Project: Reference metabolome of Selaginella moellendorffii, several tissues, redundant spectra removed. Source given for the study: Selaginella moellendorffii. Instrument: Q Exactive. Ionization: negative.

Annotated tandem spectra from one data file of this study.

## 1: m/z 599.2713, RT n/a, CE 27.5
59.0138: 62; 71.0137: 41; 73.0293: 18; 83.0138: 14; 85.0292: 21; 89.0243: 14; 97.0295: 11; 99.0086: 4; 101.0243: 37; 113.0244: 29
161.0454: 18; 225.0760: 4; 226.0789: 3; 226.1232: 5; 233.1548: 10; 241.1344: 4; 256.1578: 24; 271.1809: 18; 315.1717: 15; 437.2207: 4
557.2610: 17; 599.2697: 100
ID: C29H43O13-; most likely C29H44O13 as [M-H]-. No structure assigned. Class: Prenol lipids.
Peaks:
59.0138 C2H3O2-
71.0137 C3H3O2-
73.0293 C3H5O2-
83.0138 C4H3O2-
85.0292 C4H5O2-
89.0243 C3H5O3-
97.0295 C5H5O2-
99.0086 C4H3O3-
101.0243 C4H5O3-
113.0244 C5H5O3-
161.0454 C6H9O5-
233.1548 C15H21O2-
557.2610 C27H41O12- (loss of C2H2O)
599.2697 C29H43O13- precursor

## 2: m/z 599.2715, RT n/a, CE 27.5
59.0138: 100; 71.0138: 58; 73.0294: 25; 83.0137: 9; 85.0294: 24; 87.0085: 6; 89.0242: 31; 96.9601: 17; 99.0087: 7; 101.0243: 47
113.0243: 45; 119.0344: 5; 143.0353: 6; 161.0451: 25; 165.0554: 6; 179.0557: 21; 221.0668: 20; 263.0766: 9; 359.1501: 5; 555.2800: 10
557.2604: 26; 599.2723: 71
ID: C29H43O13-; most likely C29H44O13 as [M-H]-. No structure assigned. Class: Prenol lipids.
Peaks:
59.0138 C2H3O2-
71.0138 C3H3O2-
73.0294 C3H5O2-
83.0137 C4H3O2-
85.0294 C4H5O2-
87.0085 C3H3O3-
89.0242 C3H5O3-
99.0087 C4H3O3-
101.0243 C4H5O3-
113.0243 C5H5O3-
119.0344 C4H7O4-
143.0353 C6H7O4-
161.0451 C6H9O5-
165.0554 C9H9O3-
179.0557 C6H11O6-
221.0668 C8H13O7-
359.1501 C20H23O6-
557.2604 C27H41O12- (loss of C2H2O)
599.2723 C29H43O13- precursor

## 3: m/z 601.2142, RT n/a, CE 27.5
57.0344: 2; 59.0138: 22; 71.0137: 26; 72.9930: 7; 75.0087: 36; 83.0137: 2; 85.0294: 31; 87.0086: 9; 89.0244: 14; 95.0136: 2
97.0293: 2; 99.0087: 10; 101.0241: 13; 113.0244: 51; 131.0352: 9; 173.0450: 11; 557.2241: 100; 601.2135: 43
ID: The ion is C27H37O15-.
Peaks:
59.0138 C2H3O2-
71.0137 C3H3O2-
72.9930 C2HO3-
75.0087 C2H3O3-
85.0294 C4H5O2-
87.0086 C3H3O3-
89.0244 C3H5O3-
99.0087 C4H3O3-
101.0241 C4H5O3-
113.0244 C5H5O3-
131.0352 C5H7O4-
173.0450 C7H9O5-
557.2241 C26H37O13- (loss of CO2)
601.2135 C27H37O15- precursor

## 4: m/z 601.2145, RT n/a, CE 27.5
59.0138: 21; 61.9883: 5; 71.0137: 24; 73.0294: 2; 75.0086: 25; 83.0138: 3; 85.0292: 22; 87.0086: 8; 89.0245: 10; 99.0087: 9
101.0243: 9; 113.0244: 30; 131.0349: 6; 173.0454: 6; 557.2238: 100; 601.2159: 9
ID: C27H37O15-; most likely C27H38O15 as [M-H]-. No structure assigned.
Peaks:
59.0138 C2H3O2-
71.0137 C3H3O2-
75.0086 C2H3O3-
85.0292 C4H5O2-
87.0086 C3H3O3-
89.0245 C3H5O3-
99.0087 C4H3O3-
101.0243 C4H5O3-
113.0244 C5H5O3-
131.0349 C5H7O4-
173.0454 C7H9O5-
557.2238 C26H37O13- (loss of CO2)
601.2159 C27H37O15- precursor

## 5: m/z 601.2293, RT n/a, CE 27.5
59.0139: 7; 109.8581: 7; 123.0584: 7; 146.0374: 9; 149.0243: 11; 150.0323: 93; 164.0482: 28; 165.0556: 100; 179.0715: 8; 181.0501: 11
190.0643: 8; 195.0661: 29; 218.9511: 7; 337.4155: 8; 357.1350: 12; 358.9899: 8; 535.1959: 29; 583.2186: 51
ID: C31H37O12-; most likely C31H38O12 as [M-H]-. No structure assigned.
Ranked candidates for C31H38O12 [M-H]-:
0.13 COc1cc(C(O)C(CO)Oc2c(OC)cc(C3OCC(C(O)c4ccc(O)c(OC)c4)C3CO)cc2OC)ccc1O (in silico)
0.87 not listed
Peaks:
59.0139 C2H3O2-
149.0243 C8H5O3-
150.0323 C8H6O3-•
164.0482 C9H8O3-•
165.0556 C9H9O3-
179.0715 C10H11O3-
181.0501 C9H9O4-
195.0661 C10H11O4-
357.1350 C20H21O6-
583.2186 C31H35O11- (loss of H2O)

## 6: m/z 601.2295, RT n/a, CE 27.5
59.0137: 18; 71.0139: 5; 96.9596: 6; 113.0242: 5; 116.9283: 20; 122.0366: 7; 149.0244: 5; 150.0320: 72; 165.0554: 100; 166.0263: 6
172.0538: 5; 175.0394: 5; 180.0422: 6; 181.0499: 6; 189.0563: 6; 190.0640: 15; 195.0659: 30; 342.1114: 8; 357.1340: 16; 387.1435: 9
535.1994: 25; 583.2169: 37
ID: C31H37O12-; most likely C31H38O12 as [M-H]-. No structure assigned.
Ranked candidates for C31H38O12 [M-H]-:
0.13 COc1cc(C(O)C(CO)Oc2c(OC)cc(C3OCC(C(O)c4ccc(O)c(OC)c4)C3CO)cc2OC)ccc1O (in silico)
0.87 not listed
Peaks:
59.0137 C2H3O2-
71.0139 C3H3O2-
113.0242 C5H5O3-
149.0244 C8H5O3-
150.0320 C8H6O3-•
165.0554 C9H9O3-
189.0563 C11H9O3-
190.0640 C11H10O3-•
195.0659 C10H11O4-
357.1340 C20H21O6-
535.1994 C30H31O9- (loss of CH6O3)

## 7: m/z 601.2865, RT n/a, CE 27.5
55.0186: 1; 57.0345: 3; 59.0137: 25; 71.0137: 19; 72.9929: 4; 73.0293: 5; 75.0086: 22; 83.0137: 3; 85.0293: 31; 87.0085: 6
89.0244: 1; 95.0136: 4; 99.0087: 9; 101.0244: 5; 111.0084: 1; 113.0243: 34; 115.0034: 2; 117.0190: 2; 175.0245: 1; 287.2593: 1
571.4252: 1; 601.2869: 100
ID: The ion is C29H45O13-.
Peaks:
57.0345 C3H5O-
59.0137 C2H3O2-
71.0137 C3H3O2-
72.9929 C2HO3-
73.0293 C3H5O2-
75.0086 C2H3O3-
83.0137 C4H3O2-
85.0293 C4H5O2-
87.0085 C3H3O3-
95.0136 C5H3O2-
99.0087 C4H3O3-
101.0244 C4H5O3-
113.0243 C5H5O3-
115.0034 C4H3O4-
117.0190 C4H5O4-
601.2869 C29H45O13- precursor

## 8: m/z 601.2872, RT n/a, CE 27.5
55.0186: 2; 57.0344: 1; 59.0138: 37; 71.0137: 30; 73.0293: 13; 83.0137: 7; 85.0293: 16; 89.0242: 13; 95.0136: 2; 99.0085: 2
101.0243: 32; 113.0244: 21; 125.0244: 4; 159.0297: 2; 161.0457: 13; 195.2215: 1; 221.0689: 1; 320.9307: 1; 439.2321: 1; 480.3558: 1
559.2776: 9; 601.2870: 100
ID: The ion is C29H45O13-.
Peaks:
55.0186 C3H3O-
59.0138 C2H3O2-
71.0137 C3H3O2-
73.0293 C3H5O2-
83.0137 C4H3O2-
85.0293 C4H5O2-
89.0242 C3H5O3-
95.0136 C5H3O2-
99.0085 C4H3O3-
101.0243 C4H5O3-
113.0244 C5H5O3-
125.0244 C6H5O3-
159.0297 C6H7O5-
161.0457 C6H9O5-
559.2776 C27H43O12- (loss of C2H2O)
601.2870 C29H45O13- precursor

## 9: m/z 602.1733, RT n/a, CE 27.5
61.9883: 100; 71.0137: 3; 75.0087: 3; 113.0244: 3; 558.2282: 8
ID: Formula only (level 4): ion C25H32NO16-; adduct uncertain.

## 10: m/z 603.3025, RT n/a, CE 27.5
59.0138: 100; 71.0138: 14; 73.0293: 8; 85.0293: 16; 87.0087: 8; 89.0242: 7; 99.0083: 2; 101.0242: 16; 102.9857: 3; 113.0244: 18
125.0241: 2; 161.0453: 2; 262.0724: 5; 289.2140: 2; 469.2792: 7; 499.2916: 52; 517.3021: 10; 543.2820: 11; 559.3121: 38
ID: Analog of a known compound (C=C1C(OC2OC(CO)C(O)C(O)C2O)CC2C(C)(C)C(O)CCC2(C)C1CCC(C)=CCOC(=O)CC(=O)O); mass difference +34.0055, +H2O2. Ion C29H47O13-, neutral C29H48O13. Suggests two hydroxyls across a double bond. The formula is firmer than the structure.
Peaks:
59.0138 C2H3O2-
71.0138 C3H3O2-
73.0293 C3H5O2-
85.0293 C4H5O2-
87.0087 C3H3O3-
89.0242 C3H5O3-
99.0083 C4H3O3-
101.0242 C4H5O3-
113.0244 C5H5O3-
161.0453 C6H9O5-
499.2916 C26H43O9- (loss of C3H4O4)
517.3021 C26H45O10- (loss of C3H2O3)
559.3121 C28H47O11- (loss of CO2)

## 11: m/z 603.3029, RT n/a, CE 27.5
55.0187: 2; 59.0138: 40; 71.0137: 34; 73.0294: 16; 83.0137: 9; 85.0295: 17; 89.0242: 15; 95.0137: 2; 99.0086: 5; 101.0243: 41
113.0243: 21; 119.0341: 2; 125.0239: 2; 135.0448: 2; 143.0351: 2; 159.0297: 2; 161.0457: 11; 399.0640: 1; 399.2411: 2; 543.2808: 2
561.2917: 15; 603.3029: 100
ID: The ion is C29H47O13-.
Peaks:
55.0187 C3H3O-
59.0138 C2H3O2-
71.0137 C3H3O2-
73.0294 C3H5O2-
83.0137 C4H3O2-
85.0295 C4H5O2-
89.0242 C3H5O3-
95.0137 C5H3O2-
99.0086 C4H3O3-
101.0243 C4H5O3-
113.0243 C5H5O3-
125.0239 C6H5O3-
135.0448 C8H7O2-
159.0297 C6H7O5-
161.0457 C6H9O5-
543.2808 C27H43O11- (loss of C2H4O2)
561.2917 C27H45O12- (loss of C2H2O)
603.3029 C29H47O13- precursor

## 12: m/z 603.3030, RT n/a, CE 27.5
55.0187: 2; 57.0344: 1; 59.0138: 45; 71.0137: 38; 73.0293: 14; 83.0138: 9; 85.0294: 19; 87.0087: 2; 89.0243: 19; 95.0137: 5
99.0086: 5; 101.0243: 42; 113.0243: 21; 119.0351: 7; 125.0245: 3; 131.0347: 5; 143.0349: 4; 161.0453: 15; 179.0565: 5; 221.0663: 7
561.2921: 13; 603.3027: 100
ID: The ion is C29H47O13-.
Peaks:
59.0138 C2H3O2-
71.0137 C3H3O2-
73.0293 C3H5O2-
83.0138 C4H3O2-
85.0294 C4H5O2-
87.0087 C3H3O3-
89.0243 C3H5O3-
95.0137 C5H3O2-
99.0086 C4H3O3-
101.0243 C4H5O3-
113.0243 C5H5O3-
119.0351 C4H7O4-
125.0245 C6H5O3-
131.0347 C5H7O4-
143.0349 C6H7O4-
161.0453 C6H9O5-
179.0565 C6H11O6-
221.0663 C8H13O7-
561.2921 C27H45O12- (loss of C2H2O)
603.3027 C29H47O13- precursor

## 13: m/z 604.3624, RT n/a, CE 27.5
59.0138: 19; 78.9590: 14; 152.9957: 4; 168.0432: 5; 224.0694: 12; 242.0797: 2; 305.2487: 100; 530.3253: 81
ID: [M+CH3COO]- of LPC 20:3, C28H52NO7P.
Peaks:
59.0138 C2H3O2-
78.9590 O3P-
152.9957 C3H6O5P-
168.0432 C4H11NO4P-
224.0694 C7H15NO5P-
305.2487 C20H33O2-
530.3253 C27H49NO7P- (loss of C3H6O2)

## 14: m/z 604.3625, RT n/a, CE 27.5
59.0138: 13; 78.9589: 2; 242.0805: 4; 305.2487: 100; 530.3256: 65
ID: [M+CH3COO]- of LPC 20:3, C28H52NO7P.
Peaks:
59.0138 C2H3O2-
305.2487 C20H33O2-
530.3256 C27H49NO7P- (loss of C3H6O2)

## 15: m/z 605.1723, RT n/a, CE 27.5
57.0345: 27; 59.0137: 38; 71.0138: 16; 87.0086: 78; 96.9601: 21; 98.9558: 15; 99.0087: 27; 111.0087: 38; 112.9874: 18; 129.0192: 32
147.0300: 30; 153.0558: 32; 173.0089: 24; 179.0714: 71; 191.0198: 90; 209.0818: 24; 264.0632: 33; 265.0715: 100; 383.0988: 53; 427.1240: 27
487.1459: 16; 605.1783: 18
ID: The ion is C25H33O17-.
Peaks:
57.0345 C3H5O-
59.0137 C2H3O2-
71.0138 C3H3O2-
87.0086 C3H3O3-
99.0087 C4H3O3-
111.0087 C5H3O3-
112.9874 C4HO4-
129.0192 C5H5O4-
147.0300 C5H7O5-
153.0558 C8H9O3-
173.0089 C6H5O6-
179.0714 C10H11O3-
191.0198 C6H7O7-
209.0818 C11H13O4-
265.0715 C13H13O6-
383.0988 C17H19O10-
427.1240 C19H23O11- (loss of C6H10O6)
487.1459 C21H27O13- (loss of C4H6O4)
605.1783 C25H33O17- precursor

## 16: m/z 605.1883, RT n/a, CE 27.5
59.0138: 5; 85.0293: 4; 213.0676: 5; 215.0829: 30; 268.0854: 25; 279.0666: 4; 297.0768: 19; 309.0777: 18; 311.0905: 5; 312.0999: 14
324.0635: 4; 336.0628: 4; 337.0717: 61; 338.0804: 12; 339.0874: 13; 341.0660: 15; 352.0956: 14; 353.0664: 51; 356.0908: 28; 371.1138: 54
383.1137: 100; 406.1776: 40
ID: The ion is C29H33O14-.
Peaks:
59.0138 C2H3O2-
85.0293 C4H5O2-
297.0768 C17H13O5-
309.0777 C18H13O5-
312.0999 C18H16O5-•
337.0717 C19H13O6-
338.0804 C19H14O6-•
339.0874 C19H15O6-
352.0956 C20H16O6-•
353.0664 C19H13O7-
356.0908 C19H16O7-•
371.1138 C20H19O7-
383.1137 C21H19O7-

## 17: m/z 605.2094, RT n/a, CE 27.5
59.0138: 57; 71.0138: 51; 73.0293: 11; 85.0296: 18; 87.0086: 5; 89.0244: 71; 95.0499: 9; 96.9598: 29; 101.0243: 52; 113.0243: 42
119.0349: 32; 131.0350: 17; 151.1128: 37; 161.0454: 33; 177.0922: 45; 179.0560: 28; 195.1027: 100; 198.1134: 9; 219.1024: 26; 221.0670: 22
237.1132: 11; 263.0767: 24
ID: Ion formula probably C26H37O16-.
Peaks:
59.0138 C2H3O2-
71.0138 C3H3O2-
73.0293 C3H5O2-
85.0296 C4H5O2-
87.0086 C3H3O3-
89.0244 C3H5O3-
95.0499 C6H7O-
101.0243 C4H5O3-
113.0243 C5H5O3-
119.0349 C4H7O4-
131.0350 C5H7O4-
151.1128 C10H15O-
161.0454 C6H9O5-
177.0922 C11H13O2-
179.0560 C6H11O6-
195.1027 C11H15O3-
219.1024 C13H15O3-
221.0670 C8H13O7-
237.1132 C13H17O4-

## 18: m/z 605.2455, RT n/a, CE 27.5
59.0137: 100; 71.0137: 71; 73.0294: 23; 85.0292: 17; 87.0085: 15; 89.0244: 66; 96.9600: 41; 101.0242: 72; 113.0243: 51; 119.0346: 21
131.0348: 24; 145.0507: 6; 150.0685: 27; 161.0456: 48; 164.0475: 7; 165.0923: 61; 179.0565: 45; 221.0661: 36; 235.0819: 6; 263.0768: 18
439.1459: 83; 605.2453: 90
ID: The ion is C27H41O15-.
Peaks:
59.0137 C2H3O2-
71.0137 C3H3O2-
73.0294 C3H5O2-
85.0292 C4H5O2-
87.0085 C3H3O3-
89.0244 C3H5O3-
101.0242 C4H5O3-
113.0243 C5H5O3-
119.0346 C4H7O4-
131.0348 C5H7O4-
145.0507 C6H9O4-
150.0685 C9H10O2-•
161.0456 C6H9O5-
165.0923 C10H13O2-
179.0565 C6H11O6-
221.0661 C8H13O7-
235.0819 C9H15O7-
263.0768 C10H15O8-
439.1459 C17H27O13- (loss of C10H14O2)
605.2453 C27H41O15- precursor

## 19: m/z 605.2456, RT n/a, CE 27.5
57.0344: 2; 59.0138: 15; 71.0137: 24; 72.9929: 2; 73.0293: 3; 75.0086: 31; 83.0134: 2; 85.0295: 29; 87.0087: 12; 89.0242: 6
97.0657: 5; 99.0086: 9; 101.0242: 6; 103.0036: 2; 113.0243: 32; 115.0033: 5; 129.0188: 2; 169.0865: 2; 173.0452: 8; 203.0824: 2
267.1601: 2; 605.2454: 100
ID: C27H41O15-; most likely C27H42O15 as [M-H]-. No structure assigned.
Peaks:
57.0344 C3H5O-
59.0138 C2H3O2-
71.0137 C3H3O2-
72.9929 C2HO3-
73.0293 C3H5O2-
75.0086 C2H3O3-
83.0134 C4H3O2-
85.0295 C4H5O2-
87.0087 C3H3O3-
89.0242 C3H5O3-
97.0657 C6H9O-
99.0086 C4H3O3-
101.0242 C4H5O3-
103.0036 C3H3O4-
113.0243 C5H5O3-
115.0033 C4H3O4-
129.0188 C5H5O4-
169.0865 C9H13O3-
173.0452 C7H9O5-
267.1601 C15H23O4-
605.2454 C27H41O15- precursor

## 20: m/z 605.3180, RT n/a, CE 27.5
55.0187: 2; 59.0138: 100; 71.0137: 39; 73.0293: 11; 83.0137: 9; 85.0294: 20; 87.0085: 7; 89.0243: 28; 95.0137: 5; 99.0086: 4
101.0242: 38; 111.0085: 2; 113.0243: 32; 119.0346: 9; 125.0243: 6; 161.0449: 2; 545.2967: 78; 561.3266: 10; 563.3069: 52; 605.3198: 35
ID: The ion is C29H49O13-.
Peaks:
59.0138 C2H3O2-
71.0137 C3H3O2-
73.0293 C3H5O2-
83.0137 C4H3O2-
85.0294 C4H5O2-
87.0085 C3H3O3-
89.0243 C3H5O3-
95.0137 C5H3O2-
99.0086 C4H3O3-
101.0242 C4H5O3-
113.0243 C5H5O3-
119.0346 C4H7O4-
125.0243 C6H5O3-
545.2967 C27H45O11- (loss of C2H4O2)
563.3069 C27H47O12- (loss of C2H2O)
605.3198 C29H49O13- precursor

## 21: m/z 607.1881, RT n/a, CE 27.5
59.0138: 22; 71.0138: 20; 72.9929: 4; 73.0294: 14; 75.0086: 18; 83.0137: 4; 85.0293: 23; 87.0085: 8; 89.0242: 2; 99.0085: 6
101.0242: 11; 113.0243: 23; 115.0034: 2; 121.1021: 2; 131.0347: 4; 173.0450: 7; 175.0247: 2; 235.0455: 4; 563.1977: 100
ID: C25H35O17-; most likely C25H36O17 as [M-H]-. No structure assigned.
Peaks:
59.0138 C2H3O2-
71.0138 C3H3O2-
72.9929 C2HO3-
73.0294 C3H5O2-
75.0086 C2H3O3-
83.0137 C4H3O2-
85.0293 C4H5O2-
87.0085 C3H3O3-
99.0085 C4H3O3-
101.0242 C4H5O3-
113.0243 C5H5O3-
131.0347 C5H7O4-
173.0450 C7H9O5-
235.0455 C8H11O8-
563.1977 C24H35O15- (loss of CO2)

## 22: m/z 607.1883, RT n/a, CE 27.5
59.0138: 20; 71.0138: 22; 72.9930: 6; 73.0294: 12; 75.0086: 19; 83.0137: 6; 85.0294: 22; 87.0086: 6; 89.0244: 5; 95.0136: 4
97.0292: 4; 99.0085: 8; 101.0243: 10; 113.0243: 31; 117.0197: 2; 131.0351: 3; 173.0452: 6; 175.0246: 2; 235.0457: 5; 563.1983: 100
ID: The ion is C25H35O17-.
Peaks:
59.0138 C2H3O2-
71.0138 C3H3O2-
72.9930 C2HO3-
73.0294 C3H5O2-
75.0086 C2H3O3-
83.0137 C4H3O2-
85.0294 C4H5O2-
87.0086 C3H3O3-
89.0244 C3H5O3-
97.0292 C5H5O2-
99.0085 C4H3O3-
101.0243 C4H5O3-
113.0243 C5H5O3-
173.0452 C7H9O5-
235.0457 C8H11O8-
563.1983 C24H35O15- (loss of CO2)

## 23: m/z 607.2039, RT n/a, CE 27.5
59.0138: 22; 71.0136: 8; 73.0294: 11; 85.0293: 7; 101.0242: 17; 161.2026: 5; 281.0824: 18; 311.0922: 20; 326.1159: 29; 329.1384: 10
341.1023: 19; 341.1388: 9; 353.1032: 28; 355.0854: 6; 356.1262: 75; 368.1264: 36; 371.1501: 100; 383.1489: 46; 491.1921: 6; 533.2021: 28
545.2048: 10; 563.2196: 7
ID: C29H35O14-; most likely C29H36O14 as [M-H]-. No structure assigned.
Peaks:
59.0138 C2H3O2-
71.0136 C3H3O2-
73.0294 C3H5O2-
85.0293 C4H5O2-
101.0242 C4H5O3-
281.0824 C17H13O4-
311.0922 C18H15O5-
326.1159 C19H18O5-•
353.1032 C20H17O6-
356.1262 C20H20O6-•
368.1264 C21H20O6-•
371.1501 C21H23O6-
491.1921 C25H31O10- (loss of C4H4O4)
533.2021 C27H33O11- (loss of C2H2O3)
545.2048 C28H33O11- (loss of CH2O3)

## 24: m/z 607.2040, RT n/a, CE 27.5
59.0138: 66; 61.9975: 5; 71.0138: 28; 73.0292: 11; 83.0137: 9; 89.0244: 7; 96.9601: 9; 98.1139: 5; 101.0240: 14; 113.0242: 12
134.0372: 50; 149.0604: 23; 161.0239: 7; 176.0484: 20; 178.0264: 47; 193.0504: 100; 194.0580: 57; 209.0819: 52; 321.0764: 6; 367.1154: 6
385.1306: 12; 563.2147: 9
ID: The ion is C29H35O14-.
Peaks:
59.0138 C2H3O2-
71.0138 C3H3O2-
73.0292 C3H5O2-
83.0137 C4H3O2-
89.0244 C3H5O3-
101.0240 C4H5O3-
113.0242 C5H5O3-
134.0372 C8H6O2-•
149.0604 C9H9O2-
161.0239 C9H5O3-
176.0484 C10H8O3-•
193.0504 C10H9O4-
194.0580 C10H10O4-•
209.0819 C11H13O4-
321.0764 C19H13O5-
385.1306 C21H21O7-
563.2147 C28H35O12- (loss of CO2)

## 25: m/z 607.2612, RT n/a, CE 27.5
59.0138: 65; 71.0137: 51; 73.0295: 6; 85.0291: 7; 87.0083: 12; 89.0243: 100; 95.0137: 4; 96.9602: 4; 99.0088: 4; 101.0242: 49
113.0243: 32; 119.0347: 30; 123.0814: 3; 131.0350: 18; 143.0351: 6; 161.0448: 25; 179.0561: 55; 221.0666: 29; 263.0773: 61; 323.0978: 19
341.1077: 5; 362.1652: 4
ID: The ion is C27H43O15-.
Peaks:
59.0138 C2H3O2-
71.0137 C3H3O2-
73.0295 C3H5O2-
85.0291 C4H5O2-
87.0083 C3H3O3-
89.0243 C3H5O3-
101.0242 C4H5O3-
113.0243 C5H5O3-
119.0347 C4H7O4-
131.0350 C5H7O4-
143.0351 C6H7O4-
179.0561 C6H11O6-
221.0666 C8H13O7-
263.0773 C10H15O8-
323.0978 C12H19O10-
